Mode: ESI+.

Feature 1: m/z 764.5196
LARGE: 623.494; 184.072 [C5H15NO4P+]
SMALL: 746.561; 706.543; 705.487 [C41H70O7P+]; 705.461; 705.438; 621.555; 491.317; 387.315; 387.301; 387.271; 385.258; 354.281; 354.258; 339.309; 313.266; 203.172; 188.076; 187.078; 186.079; 185.073
Assignment: The ion is C43H75NO8P+. Likely class: Glycerophospholipids. Estimated probability 1.00. Elutes at 145 s.

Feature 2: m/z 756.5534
LARGE: 184.074
SMALL: 697.473 [C39H70O8P+]
Assignment: C42H79NO8P+; most likely C42H78NO8P as [M+H]+. No structure assigned. Estimated probability 0.96. Elutes at 144 s.

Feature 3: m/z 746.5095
LARGE: 184.072 [C5H15NO4P+]
SMALL: 185.078; 86.097
Assignment: Ion formula probably C43H73NO7P+. This ion alone may not settle the call. Estimated probability 0.52. Elutes at 142 s.

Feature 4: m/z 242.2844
LARGE: 85.103; 71.092; 71.084 [C5H11+]; 57.068 [C4H9+]; 43.053 [C3H7+]; 41.040 [C3H5+]
SMALL: 93.068
Assignment: The ion is C16H36N+. Estimated probability 1.00. Elutes at 139 s.

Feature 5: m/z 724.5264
LARGE: 364.269; 364.253; 361.271 [C23H37O3+]
SMALL: 724.536; 716.566; 716.547; 716.506; 706.550; 600.540; 600.492; 583.523; 438.290; 364.291; 269.233; 203.182; 185.132 [C14H17+]; 184.076 [C12H10NO+]; 129.057; 91.053; 81.072; 79.050; 71.086
Assignment: The ion is C41H75NO7P+. Likely class: Glycerophospholipids. Estimated probability 0.97. Elutes at 143 s.

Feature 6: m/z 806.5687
LARGE: 806.564 [C46H81NO8P+ (precursor)]; 184.072 [C5H15NO4P+]
SMALL: 804.051; 747.489 [C43H72O8P+]; 747.454
Assignment: [M+H]+ of PC 38:6, C46H80NO8P. Estimated probability 0.93. Elutes at 141 s.

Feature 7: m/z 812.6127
LARGE: 812.621 [C46H87NO8P+ (precursor)]; 184.072 [C5H15NO4P+]
SMALL: 810.075; 810.031; 808.572; 753.498; 749.527; 185.088; 185.068; 124.998; 86.093
Assignment: phosphatidylcholine; PC 38:3; C46H86NO8P; [M+H]+. Elutes at 141 s.

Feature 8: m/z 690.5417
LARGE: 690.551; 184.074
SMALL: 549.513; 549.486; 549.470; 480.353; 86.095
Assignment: Lipid: PC O-30:1 (C38H76NO7P, [M+H]+). Sum composition; the individual chains are not resolved. Elutes at 145 s.

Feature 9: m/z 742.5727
LARGE: 742.572 [C42H81NO7P+ (precursor)]; 184.072 [C5H15NO4P+]
SMALL: 740.299; 601.539; 601.494; 364.261; 361.282; 361.269; 86.096
Assignment: [M+H]+ of PC O-34:3, C42H80NO7P (rule-based lipid annotation). Elutes at 142 s.

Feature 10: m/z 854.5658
LARGE: 851.914; 840.672; 840.627; 840.583; 840.546 [C47H80NNaO8P+]; 795.564 [C47H81NaO6P+]; 795.528; 795.512; 795.429; 671.475; 184.059
Assignment: [M+Na]+ of PC 40:7, C48H82NO8P. This ion alone may not settle the call. Estimated probability 0.91. Elutes at 139 s.

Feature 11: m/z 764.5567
LARGE: 184.076 [C12H10NO+]
SMALL: 762.257; 762.129; 746.556; 705.489 [C41H70O7P+]; 705.467; 623.493; 623.472; 524.308 [C28H47NO6P+]; 401.246; 387.270; 386.292; 186.070; 185.074; 124.998 [C2H6O4P+]
Assignment: C44H79NO7P+; most likely C44H78NO7P as [M+H]+. No structure assigned. Likely class: Glycerophospholipids. Estimated probability 1.00. Elutes at 140 s.

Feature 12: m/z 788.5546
LARGE: 184.074
SMALL: 786.202; 774.606; 774.562; 729.511 [C42H75NaO6P+]; 647.511; 605.482; 385.263; 186.089; 186.072 [C6H13NNaO4+]; 185.074
Assignment: The ion is C44H80NNaO7P+. This ion alone may not settle the call. Estimated probability 0.96. Elutes at 139 s.

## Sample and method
Sample origin: Homo sapiens
Instrument: ABI Sciex 6600 TripleTOF
Study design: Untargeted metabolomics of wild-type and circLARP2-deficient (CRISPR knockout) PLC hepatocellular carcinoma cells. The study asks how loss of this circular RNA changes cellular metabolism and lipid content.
Sample: strain: PLC/PRF/5 (PLC) hepatocellular carcinoma cell line; genotype: wild type; material: Cultured cells; chromatography: HILIC; ACQUITY UPLC BEH Amide (100 x 2.1mm,1.7um)
Dataset: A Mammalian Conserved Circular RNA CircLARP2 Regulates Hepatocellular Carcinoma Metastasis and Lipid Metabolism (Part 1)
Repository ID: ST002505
